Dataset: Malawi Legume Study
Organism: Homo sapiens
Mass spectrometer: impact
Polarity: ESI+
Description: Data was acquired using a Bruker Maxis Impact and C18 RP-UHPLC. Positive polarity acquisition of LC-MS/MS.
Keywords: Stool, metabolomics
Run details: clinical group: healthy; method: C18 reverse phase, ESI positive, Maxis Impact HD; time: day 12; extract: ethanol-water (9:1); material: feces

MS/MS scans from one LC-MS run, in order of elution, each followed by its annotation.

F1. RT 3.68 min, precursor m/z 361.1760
mz = 168.081; I = 7; annotation = C12H10N+
mz = 182.099; I = 5
mz = 184.098; I = 7
mz = 186.075; I = 6; annotation = C8H12NO4+
mz = 199.091; I = 8
mz = 210.092; I = 15; annotation = C14H12NO+
mz = 211.082; I = 5
mz = 212.110; I = 7
mz = 225.081; I = 10
mz = 226.110; I = 6
mz = 227.088; I = 8
mz = 227.117; I = 21; annotation = C14H15N2O+
mz = 239.087; I = 9
mz = 240.090; I = 11
mz = 241.095; I = 12; annotation = C14H13N2O2+
mz = 242.125; I = 7
mz = 255.079; I = 7
mz = 255.114; I = 83; annotation = C15H15N2O2+
mz = 256.117; I = 25
mz = 269.130; I = 11
mz = 280.049; I = 5
mz = 280.101; I = 6
mz = 284.116; I = 7
mz = 285.121; I = 6; annotation = C16H17N2O3+ (loss of C3H8O2)
mz = 297.070; I = 9
mz = 297.121; I = 100; annotation = C17H17N2O3+ (loss of C2H8O2)
mz = 298.026; I = 6
mz = 298.126; I = 42
mz = 315.134; I = 72; annotation = C17H19N2O4+ (loss of C2H6O)
mz = 316.139; I = 8
mz = 326.144; I = 6
mz = 326.216; I = 7
mz = 343.164; I = 32; annotation = C19H23N2O4+ (loss of H2O)
mz = 344.172; I = 10
mz = 344.226; I = 12
mz = 361.176; I = 68; annotation = C19H25N2O5+ (precursor)
-> Likely formula C19H24N2O5 ([M+H]+, ion C19H25N2O5+).

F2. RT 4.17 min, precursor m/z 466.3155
mz = 112.088; I = 6
mz = 143.012; I = 5
mz = 147.120; I = 6
mz = 152.900; I = 5
mz = 157.105; I = 6
mz = 164.144; I = 6; annotation = C11H18N+
mz = 171.072; I = 6
mz = 171.118; I = 6
mz = 187.154; I = 6
mz = 205.011; I = 5
mz = 268.027; I = 8
mz = 293.131; I = 7
mz = 295.146; I = 8
mz = 297.157; I = 7
mz = 303.136; I = 6
mz = 311.707; I = 7
mz = 318.206; I = 8; annotation = C19H28NO3+
mz = 319.250; I = 9
mz = 320.966; I = 6
mz = 337.254; I = 23; annotation = C24H33O+
mz = 356.228; I = 6
mz = 371.262; I = 8
mz = 381.223; I = 6
mz = 383.783; I = 7
mz = 412.284; I = 100; annotation = C26H38NO3+ (loss of 3 H2O)
mz = 413.277; I = 13
mz = 419.666; I = 6
mz = 429.322; I = 8
mz = 430.291; I = 49; annotation = C26H40NO4+ (loss of 2 H2O)
mz = 431.295; I = 20
mz = 439.034; I = 7
mz = 446.335; I = 6
mz = 448.303; I = 15; annotation = C26H42NO5+ (loss of H2O)
mz = 449.316; I = 12
mz = 464.253; I = 6
mz = 464.289; I = 6
-> Ion formula C26H44NO6+; adduct and structure open.

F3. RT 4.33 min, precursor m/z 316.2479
mz = 76.039; I = 1; annotation = C2H6NO2+
mz = 85.027; I = 19; annotation = C4H5O2+
mz = 85.101; I = 2; annotation = C6H13+
mz = 93.070; I = 1; annotation = C7H9+
mz = 95.051; I = 1
mz = 103.038; I = 1; annotation = C4H7O3+
mz = 141.062; I = 1
mz = 149.037; I = 2
mz = 149.059; I = 12; annotation = C9H9O2+
mz = 155.144; I = 6; annotation = C10H19O+
mz = 156.148; I = 2
mz = 158.925; I = 1
mz = 171.101; I = 1; annotation = C9H15O3+
mz = 190.939; I = 1
mz = 195.140; I = 1
mz = 196.120; I = 1
mz = 212.093; I = 1
mz = 223.135; I = 1
mz = 225.137; I = 1
mz = 247.077; I = 1
mz = 250.200; I = 1; annotation = C12H28NO4+ (loss of C5H6)
mz = 251.011; I = 1
mz = 255.103; I = 1
mz = 257.177; I = 11
mz = 258.015; I = 1
mz = 258.177; I = 4
mz = 275.983; I = 1
mz = 288.214; I = 1; annotation = C15H30NO4+ (loss of C2H4)
mz = 288.269; I = 1
mz = 289.915; I = 1
mz = 299.202; I = 2
mz = 304.139; I = 1
mz = 312.678; I = 1
mz = 314.226; I = 1
mz = 314.274; I = 1
mz = 316.249; I = 100; annotation = C17H34NO4+ (precursor)
-> Ion formula C17H34NO4+; adduct and structure open.

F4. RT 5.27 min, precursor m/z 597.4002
mz = 109.106; I = 8
mz = 127.115; I = 14
mz = 133.103; I = 7
mz = 141.009; I = 7
mz = 159.026; I = 9
mz = 159.118; I = 6
mz = 176.138; I = 6
mz = 177.036; I = 11
mz = 178.113; I = 6
mz = 189.160; I = 5
mz = 203.181; I = 9; annotation = C15H23+
mz = 213.171; I = 7
mz = 214.031; I = 7
mz = 215.175; I = 8
mz = 219.129; I = 6
mz = 220.150; I = 7
mz = 254.203; I = 10
mz = 255.212; I = 24; annotation = C19H27+
mz = 257.229; I = 7
mz = 271.249; I = 10
mz = 273.259; I = 10; annotation = C20H33+
mz = 283.206; I = 6; annotation = C20H27O+
mz = 283.242; I = 15; annotation = C21H31+
mz = 341.307; I = 7; annotation = C21H41O3+
mz = 367.338; I = 100; annotation = C27H43+
mz = 368.338; I = 44
mz = 369.340; I = 8
mz = 385.347; I = 71; annotation = C27H45O+
mz = 386.347; I = 16
mz = 525.357; I = 7; annotation = C33H49O5+ (loss of H8O4)
mz = 543.372; I = 13
mz = 548.673; I = 6
mz = 554.005; I = 7
mz = 555.947; I = 6
mz = 557.678; I = 6
mz = 561.385; I = 13
-> Ion formula C33H57O9+; adduct and structure open. Likely class: Steroids and steroid derivatives.

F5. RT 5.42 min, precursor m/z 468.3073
mz = 85.028; I = 6; annotation = C4H5O2+
mz = 104.109; I = 21
mz = 105.108; I = 4
mz = 125.003; I = 6
mz = 131.044; I = 4
mz = 132.103; I = 4
mz = 147.000; I = 3
mz = 184.073; I = 61; annotation = C5H15NO4P+
mz = 185.080; I = 3; annotation = C9H13O4+
mz = 186.007; I = 4
mz = 188.947; I = 4
mz = 189.167; I = 5
mz = 191.142; I = 3; annotation = C13H19O+
mz = 207.110; I = 4
mz = 213.136; I = 3
mz = 217.068; I = 4
mz = 217.192; I = 4
mz = 239.171; I = 4
mz = 249.003; I = 3
mz = 277.026; I = 3
mz = 278.887; I = 4
mz = 295.017; I = 3
mz = 307.949; I = 4
mz = 383.152; I = 4
mz = 395.948; I = 4
mz = 398.781; I = 4
mz = 399.016; I = 3
mz = 412.063; I = 4
mz = 426.342; I = 5
mz = 435.708; I = 4
mz = 441.179; I = 4
mz = 448.350; I = 4
mz = 453.278; I = 3
mz = 466.262; I = 4
mz = 466.300; I = 3
mz = 468.306; I = 100; annotation = C22H47NO7P+ (precursor)
-> Ion formula C22H47NO7P+; adduct and structure open.

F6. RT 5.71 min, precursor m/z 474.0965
mz = 104.107; I = 6
mz = 200.133; I = 6
mz = 248.040; I = 6
mz = 263.087; I = 7
mz = 276.093; I = 11
mz = 277.089; I = 6
mz = 286.072; I = 6
mz = 291.104; I = 11
mz = 292.113; I = 11
mz = 310.055; I = 12
mz = 311.061; I = 14
mz = 326.074; I = 8; annotation = C17H10F2N3O2+
mz = 327.085; I = 41
mz = 328.081; I = 7
mz = 329.081; I = 7
mz = 340.096; I = 6
mz = 346.031; I = 44
mz = 347.042; I = 9
mz = 348.032; I = 47
mz = 349.035; I = 7
mz = 350.040; I = 6
mz = 361.251; I = 6
mz = 363.959; I = 7
mz = 375.728; I = 6
mz = 376.066; I = 10
mz = 383.153; I = 12
mz = 385.008; I = 7
mz = 420.118; I = 11
mz = 454.088; I = 70; annotation = C19H13FN7O6+ (loss of HF)
mz = 455.091; I = 30
mz = 456.086; I = 100; annotation = C19H12F2N7O5+ (loss of H2O)
mz = 457.092; I = 29
mz = 458.080; I = 35
mz = 460.336; I = 7
mz = 472.099; I = 45
mz = 474.091; I = 37; annotation = C19H14F2N7O6+ (precursor)
-> The ion is best explained as C19H14F2N7O6+.

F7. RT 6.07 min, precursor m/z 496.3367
mz = 86.096; I = 5; annotation = C5H12N+
mz = 104.107; I = 15; annotation = C5H14NO+
mz = 124.998; I = 6; annotation = C2H6O4P+
mz = 184.074; I = 100
mz = 185.079; I = 6
mz = 313.275; I = 6
mz = 478.328; I = 5; annotation = C24H49NO6P+ (loss of H2O)
mz = 496.341; I = 80; annotation = C24H51NO7P+ (precursor)
-> Level 3: C24H51NO7P | [M]+ | LPC 16:0 or isomer.

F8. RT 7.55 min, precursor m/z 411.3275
mz = 83.075; I = 8
mz = 145.100; I = 9; annotation = C11H13+
mz = 147.083; I = 9
mz = 148.108; I = 11
mz = 151.146; I = 11
mz = 158.074; I = 20
mz = 161.139; I = 7
mz = 173.095; I = 100; annotation = C12H13O+
mz = 174.100; I = 21
mz = 175.111; I = 34; annotation = C12H15O+
mz = 185.129; I = 9
mz = 187.116; I = 9
mz = 191.106; I = 49; annotation = C12H15O2+
mz = 200.030; I = 7
mz = 213.130; I = 8
mz = 215.144; I = 11; annotation = C15H19O+
mz = 225.131; I = 8
mz = 241.184; I = 15
mz = 243.138; I = 7; annotation = C16H19O2+
mz = 307.000; I = 8
mz = 308.289; I = 7
mz = 320.296; I = 9
mz = 322.220; I = 9
mz = 324.239; I = 9
mz = 327.171; I = 9
mz = 336.290; I = 12
mz = 338.300; I = 20
mz = 351.180; I = 8
mz = 372.053; I = 8
mz = 391.347; I = 10
mz = 392.228; I = 9
mz = 392.309; I = 8
mz = 393.316; I = 31; annotation = C28H41O+ (loss of H2O)
mz = 395.345; I = 9
mz = 409.310; I = 8
mz = 411.327; I = 92; annotation = C28H43O2+ (precursor)
-> Ion formula C28H43O2+; adduct and structure open. Likely class: Steroids and steroid derivatives.
Possible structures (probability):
  0.30 Ergosterol peroxide, CC(C)C(C)C=CC(C)C1CCC2C1(C)CCC1C23C=CC2(CC(O)CCC12C)OO3 as [M+H-H2O]+
  0.04 (6alpha,22E)-6-Hydroxy-4,7,22-ergostatrien-3-one, CC(C)C(C)C=CC(C)C1CCC2C3=CC(O)C4=CC(=O)CCC4(C)C3CCC21C as [M+H]+
  0.03 cyathisterone, CC(C)C(C)C=CC(C)C1CCC2C3=CC(=O)C4CC(=O)CCC4(C)C3CCC21C as [M+H]+
  0.63 something else
